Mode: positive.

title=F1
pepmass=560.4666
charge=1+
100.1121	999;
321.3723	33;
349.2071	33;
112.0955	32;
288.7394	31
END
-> The ion is C35H62NO4+. Observed at 4899 s.
Annotated peaks: m/z 100.1121 C6H14N+

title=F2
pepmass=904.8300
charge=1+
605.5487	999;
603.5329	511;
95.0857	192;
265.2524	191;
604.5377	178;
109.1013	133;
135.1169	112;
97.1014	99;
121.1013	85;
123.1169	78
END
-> Lipid: TG 54:2 (C57H106O6, [M+NH4]+). Observed at 4462 s.
Annotated peaks: m/z 95.0857 C7H11+; m/z 97.1014 C7H13+; m/z 109.1013 C8H13+; m/z 121.1013 C9H13+; m/z 123.1169 C9H15+; m/z 135.1169 C10H15+; m/z 265.2524 C18H33O+; m/z 603.5329 C39H71O4+; m/z 605.5487 C39H73O4+

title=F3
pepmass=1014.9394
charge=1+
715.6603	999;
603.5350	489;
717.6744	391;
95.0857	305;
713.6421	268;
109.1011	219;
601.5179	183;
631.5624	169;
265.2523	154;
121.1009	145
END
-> Lipid: TG 62:3 (C65H120O6, [M+NH4]+). Sum composition; the individual chains are not resolved. Observed at 4413 s.
Annotated peaks: m/z 95.0857 C7H11+; m/z 109.1011 C8H13+; m/z 121.1009 C9H13+; m/z 265.2523 C18H33O+; m/z 601.5179 C39H69O4+; m/z 603.5350 C39H71O4+; m/z 713.6421 C47H85O4+; m/z 715.6603 C47H87O4+; m/z 717.6744 C47H89O4+

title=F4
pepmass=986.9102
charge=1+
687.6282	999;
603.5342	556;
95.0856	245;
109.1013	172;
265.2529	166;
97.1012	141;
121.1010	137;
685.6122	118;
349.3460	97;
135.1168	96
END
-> Lipid: TG 60:3 (C63H116O6, [M+NH4]+). Observed at 4372 s.
Annotated peaks: m/z 95.0856 C7H11+; m/z 97.1012 C7H13+; m/z 109.1013 C8H13+; m/z 121.1010 C9H13+; m/z 135.1168 C10H15+; m/z 265.2529 C18H33O+; m/z 349.3460 C24H45O+; m/z 603.5342 C39H71O4+; m/z 685.6122 C45H81O4+; m/z 687.6282 C45H83O4+

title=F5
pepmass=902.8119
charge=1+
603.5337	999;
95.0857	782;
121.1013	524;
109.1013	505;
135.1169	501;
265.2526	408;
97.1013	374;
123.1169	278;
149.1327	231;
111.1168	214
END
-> triacylglycerol; TG 54:3; C57H104O6; [M+NH4]+. Sum composition; the individual chains are not resolved. Observed at 4422 s.
Annotated peaks: m/z 95.0857 C7H11+; m/z 97.1013 C7H13+; m/z 109.1013 C8H13+; m/z 111.1168 C8H15+; m/z 121.1013 C9H13+; m/z 123.1169 C9H15+; m/z 135.1169 C10H15+; m/z 149.1327 C11H17+; m/z 265.2526 C18H33O+; m/z 603.5337 C39H71O4+

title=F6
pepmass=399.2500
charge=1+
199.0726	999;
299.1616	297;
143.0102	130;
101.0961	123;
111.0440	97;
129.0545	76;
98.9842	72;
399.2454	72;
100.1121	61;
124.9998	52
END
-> Formula C18H39O7P, ion [M+H]+. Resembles Tri(butoxyethyl)phosphate (CCCCOCCOP(=O)(OCCOCCCC)OCCOCCCC) but not peak for peak; possibly an isomer. Observed at 4599 s.
Annotated peaks: m/z 98.9842 H4O4P+; m/z 101.0961 C6H13O+; m/z 124.9998 C2H6O4P+; m/z 143.0102 C2H8O5P+; m/z 199.0726 C6H16O5P+; m/z 299.1616 C12H28O6P+

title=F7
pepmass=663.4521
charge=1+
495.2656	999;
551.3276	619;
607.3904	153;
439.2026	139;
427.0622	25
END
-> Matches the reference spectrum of Tris(2,4-di-tert-butylphenyl)phosphate. Formula C42H63O4P, ion [M+H]+, structure CC(C)(C)c1ccc(OP(=O)(Oc2ccc(C(C)(C)C)cc2C(C)(C)C)Oc2ccc(C(C)(C)C)cc2C(C)(C)C)c(C(C)(C)C)c1. Observed at 4932 s.
Annotated peaks: m/z 439.2026 C26H32O4P+; m/z 495.2656 C30H40O4P+; m/z 551.3276 C34H48O4P+; m/z 607.3904 C38H56O4P+

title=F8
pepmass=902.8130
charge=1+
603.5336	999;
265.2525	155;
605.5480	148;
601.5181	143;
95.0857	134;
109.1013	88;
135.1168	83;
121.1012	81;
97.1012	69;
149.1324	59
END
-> Lipid: TG 54:3 (C57H104O6, [M+NH4]+). Observed at 4488 s.
Annotated peaks: m/z 95.0857 C7H11+; m/z 97.1012 C7H13+; m/z 109.1013 C8H13+; m/z 121.1012 C9H13+; m/z 135.1168 C10H15+; m/z 149.1324 C11H17+; m/z 265.2525 C18H33O+; m/z 601.5181 C39H69O4+; m/z 603.5336 C39H71O4+; m/z 605.5480 C39H73O4+

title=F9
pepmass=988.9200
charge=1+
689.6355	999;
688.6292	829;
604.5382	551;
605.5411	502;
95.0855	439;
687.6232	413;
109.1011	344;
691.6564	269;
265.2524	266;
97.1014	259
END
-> triacylglycerol; TG 60:2; C63H118O6; [M+NH4]+. Observed at 4377 s.
Annotated peaks: m/z 95.0855 C7H11+; m/z 97.1014 C7H13+; m/z 109.1011 C8H13+; m/z 265.2524 C18H33O+

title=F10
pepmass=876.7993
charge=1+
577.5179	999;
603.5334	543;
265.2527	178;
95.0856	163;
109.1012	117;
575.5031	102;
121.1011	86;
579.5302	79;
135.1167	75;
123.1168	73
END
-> Level 3: TG 52:2 | C55H102O6 | [M+NH4]+. Observed at 4457 s.
Annotated peaks: m/z 95.0856 C7H11+; m/z 109.1012 C8H13+; m/z 121.1011 C9H13+; m/z 123.1168 C9H15+; m/z 135.1167 C10H15+; m/z 265.2527 C18H33O+; m/z 575.5031 C37H67O4+; m/z 577.5179 C37H69O4+; m/z 603.5334 C39H71O4+

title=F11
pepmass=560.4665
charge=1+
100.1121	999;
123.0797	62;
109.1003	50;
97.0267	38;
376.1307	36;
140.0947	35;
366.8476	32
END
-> The ion is C35H62NO4+. Observed at 4770 s.
Annotated peaks: m/z 100.1121 C6H14N+; m/z 109.1003 C8H13+; m/z 123.0797 C8H11O+

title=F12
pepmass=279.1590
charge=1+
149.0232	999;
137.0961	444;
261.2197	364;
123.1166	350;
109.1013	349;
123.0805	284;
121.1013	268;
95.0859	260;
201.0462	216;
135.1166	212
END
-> Ion C16H23O4+, likely [M+H]+ of C16H22O4; structure open. Likely class: Benzene and substituted derivatives. Observed at 4725 s.
Annotated peaks: m/z 95.0859 C7H11+; m/z 109.1013 C8H13+; m/z 121.1013 C9H13+; m/z 123.0805 C8H11O+; m/z 123.1166 C9H15+; m/z 135.1166 C10H15+; m/z 137.0961 C9H13O+; m/z 149.0232 C8H5O3+
Chance of each structure for C16H22O4 [M+H]+: Dibutyl phthalate, CCCCOC(=O)c1ccccc1C(=O)OCCCC 0.30; Diisobutyl phthalate, CC(C)COC(=O)c1ccccc1C(=O)OCC(C)C 0.05; MEHP, CCCCC(CC)COC(=O)c1ccccc1C(=O)O 0.03; none of these 0.62

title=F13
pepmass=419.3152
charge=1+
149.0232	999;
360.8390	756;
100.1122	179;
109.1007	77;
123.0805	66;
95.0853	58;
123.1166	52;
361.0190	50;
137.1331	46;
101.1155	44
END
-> Ion C26H43O4+, likely [M+H]+ of C26H42O4; structure open. Likely class: Benzene and substituted derivatives. Observed at 4627 s.
Annotated peaks: m/z 95.0853 C7H11+; m/z 109.1007 C8H13+; m/z 123.0805 C8H11O+; m/z 123.1166 C9H15+; m/z 137.1331 C10H17+; m/z 149.0232 C8H5O3+
Chance of each structure for C26H42O4 [M+H]+: Diisononyl phthalate, CC(C)CCCCCCOC(=O)c1ccccc1C(=O)OCCCCCCC(C)C 0.30; Octyl decyl phthalate, CCCCCCCCCCOC(=O)c1ccccc1C(=O)OCCCCCCCC 0.04; Dinonyl phthalate, CCCCCCCCCOC(=O)c1ccccc1C(=O)OCCCCCCCCC 0.03; none of these 0.63

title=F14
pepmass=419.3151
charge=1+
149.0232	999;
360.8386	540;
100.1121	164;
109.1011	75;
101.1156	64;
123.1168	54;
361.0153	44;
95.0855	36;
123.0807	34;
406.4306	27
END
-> Ion C26H43O4+, likely [M+H]+ of C26H42O4; structure open. Likely class: Benzene and substituted derivatives. Observed at 4566 s.
Annotated peaks: m/z 109.1011 C8H13+; m/z 123.1168 C9H15+; m/z 149.0232 C8H5O3+
Chance of each structure for C26H42O4 [M+H]+: Diisononyl phthalate, CC(C)CCCCCCOC(=O)c1ccccc1C(=O)OCCCCCCC(C)C 0.30; Octyl decyl phthalate, CCCCCCCCCCOC(=O)c1ccccc1C(=O)OCCCCCCCC 0.04; Dinonyl phthalate, CCCCCCCCCOC(=O)c1ccccc1C(=O)OCCCCCCCCC 0.03; none of these 0.63

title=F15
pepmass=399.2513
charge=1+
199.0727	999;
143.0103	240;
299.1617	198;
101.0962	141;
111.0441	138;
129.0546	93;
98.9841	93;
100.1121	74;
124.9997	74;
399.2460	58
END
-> Formula C18H39O7P, ion [M+H]+. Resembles Tri(butoxyethyl)phosphate (CCCCOCCOP(=O)(OCCOCCCC)OCCOCCCC) but not peak for peak; possibly an isomer. Observed at 4664 s.
Annotated peaks: m/z 124.9997 C2H6O4P+; m/z 143.0103 C2H8O5P+; m/z 199.0727 C6H16O5P+; m/z 299.1617 C12H28O6P+; m/z 399.2460 C18H40O7P+ precursor

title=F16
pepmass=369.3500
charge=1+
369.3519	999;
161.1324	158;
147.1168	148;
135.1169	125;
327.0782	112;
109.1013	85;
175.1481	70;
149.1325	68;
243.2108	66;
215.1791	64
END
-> The ion is C27H45+. Likely class: Steroids and steroid derivatives. Observed at 4440 s.
Annotated peaks: m/z 109.1013 C8H13+; m/z 135.1169 C10H15+; m/z 147.1168 C11H15+; m/z 149.1325 C11H17+; m/z 161.1324 C12H17+; m/z 175.1481 C13H19+; m/z 215.1791 C16H23+; m/z 243.2108 C18H27+; m/z 369.3519 C27H45+ precursor

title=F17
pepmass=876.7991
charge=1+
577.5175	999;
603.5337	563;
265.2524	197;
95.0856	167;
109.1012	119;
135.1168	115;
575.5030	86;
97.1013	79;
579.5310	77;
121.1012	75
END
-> triacylglycerol; TG 52:2; C55H102O6; [M+NH4]+. Observed at 4526 s.
Annotated peaks: m/z 95.0856 C7H11+; m/z 97.1013 C7H13+; m/z 109.1012 C8H13+; m/z 121.1012 C9H13+; m/z 135.1168 C10H15+; m/z 265.2524 C18H33O+; m/z 575.5030 C37H67O4+; m/z 577.5175 C37H69O4+; m/z 603.5337 C39H71O4+

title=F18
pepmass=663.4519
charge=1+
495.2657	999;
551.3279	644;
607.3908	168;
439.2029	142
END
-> [M+H]+ of Tris(2,4-di-tert-butylphenyl)phosphate (C42H63O4P); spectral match. CC(C)(C)c1ccc(OP(=O)(Oc2ccc(C(C)(C)C)cc2C(C)(C)C)Oc2ccc(C(C)(C)C)cc2C(C)(C)C)c(C(C)(C)C)c1. (Organic acids and derivatives / Organic phosphoric acids and derivatives). Observed at 4607 s.
Annotated peaks: m/z 439.2029 C26H32O4P+; m/z 495.2657 C30H40O4P+; m/z 551.3279 C34H48O4P+; m/z 607.3908 C38H56O4P+

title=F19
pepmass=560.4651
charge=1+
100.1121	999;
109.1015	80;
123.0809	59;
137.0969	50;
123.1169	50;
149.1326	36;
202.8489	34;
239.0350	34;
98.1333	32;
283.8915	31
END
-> The ion is C35H62NO4+. Observed at 4460 s.
Annotated peaks: m/z 100.1121 C6H14N+; m/z 109.1015 C8H13+; m/z 123.0809 C8H11O+; m/z 123.1169 C9H15+; m/z 137.0969 C9H13O+

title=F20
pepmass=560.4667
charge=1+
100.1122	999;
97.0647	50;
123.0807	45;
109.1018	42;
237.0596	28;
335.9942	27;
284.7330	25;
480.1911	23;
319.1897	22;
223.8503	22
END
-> The ion is C35H62NO4+. Observed at 4524 s.
Annotated peaks: m/z 97.0647 C6H9O+; m/z 100.1122 C6H14N+; m/z 109.1018 C8H13+; m/z 123.0807 C8H11O+

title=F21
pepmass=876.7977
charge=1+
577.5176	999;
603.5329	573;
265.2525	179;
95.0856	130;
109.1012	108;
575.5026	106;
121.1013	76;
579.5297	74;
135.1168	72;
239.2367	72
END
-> [M+NH4]+ of TG 52:2, C55H102O6 (rule-based lipid annotation). Observed at 4393 s.
Annotated peaks: m/z 95.0856 C7H11+; m/z 109.1012 C8H13+; m/z 121.1013 C9H13+; m/z 135.1168 C10H15+; m/z 239.2367 C16H31O+; m/z 265.2525 C18H33O+; m/z 575.5026 C37H67O4+; m/z 577.5176 C37H69O4+; m/z 603.5329 C39H71O4+

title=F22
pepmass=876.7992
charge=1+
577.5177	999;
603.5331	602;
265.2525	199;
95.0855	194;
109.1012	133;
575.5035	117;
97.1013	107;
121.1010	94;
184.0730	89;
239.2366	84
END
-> Level 3: TG 52:2 | C55H102O6 | [M+NH4]+. Only the total of carbons and double bonds is known. Observed at 4591 s.
Annotated peaks: m/z 95.0855 C7H11+; m/z 97.1013 C7H13+; m/z 109.1012 C8H13+; m/z 121.1010 C9H13+; m/z 239.2366 C16H31O+; m/z 265.2525 C18H33O+; m/z 575.5035 C37H67O4+; m/z 577.5177 C37H69O4+; m/z 603.5331 C39H71O4+

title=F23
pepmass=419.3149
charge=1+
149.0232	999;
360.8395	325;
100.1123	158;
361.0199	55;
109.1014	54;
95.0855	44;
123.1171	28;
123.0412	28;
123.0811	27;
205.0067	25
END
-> Ion C26H43O4+, likely [M+H]+ of C26H42O4; structure open. Likely class: Benzene and substituted derivatives. Observed at 4436 s.
Annotated peaks: m/z 95.0855 C7H11+; m/z 109.1014 C8H13+; m/z 149.0232 C8H5O3+
Chance of each structure for C26H42O4 [M+H]+: Diisononyl phthalate, CC(C)CCCCCCOC(=O)c1ccccc1C(=O)OCCCCCCC(C)C 0.30; Octyl decyl phthalate, CCCCCCCCCCOC(=O)c1ccccc1C(=O)OCCCCCCCC 0.04; Dinonyl phthalate, CCCCCCCCCOC(=O)c1ccccc1C(=O)OCCCCCCCCC 0.03; none of these 0.63

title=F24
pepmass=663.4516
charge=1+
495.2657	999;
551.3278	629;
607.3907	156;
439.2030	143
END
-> C42H63O4P, seen as [M+H]+. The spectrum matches Tris(2,4-di-tert-butylphenyl)phosphate, CC(C)(C)c1ccc(OP(=O)(Oc2ccc(C(C)(C)C)cc2C(C)(C)C)Oc2ccc(C(C)(C)C)cc2C(C)(C)C)c(C(C)(C)C)c1 (MSI level 2). Observed at 4674 s.
Annotated peaks: m/z 439.2030 C26H32O4P+; m/z 495.2657 C30H40O4P+; m/z 551.3278 C34H48O4P+; m/z 607.3907 C38H56O4P+

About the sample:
Sample origin: Mus musculus
Mass spectrometer: LTQ Orbitrap Velos
Material: lung
Time: 1 days
Method: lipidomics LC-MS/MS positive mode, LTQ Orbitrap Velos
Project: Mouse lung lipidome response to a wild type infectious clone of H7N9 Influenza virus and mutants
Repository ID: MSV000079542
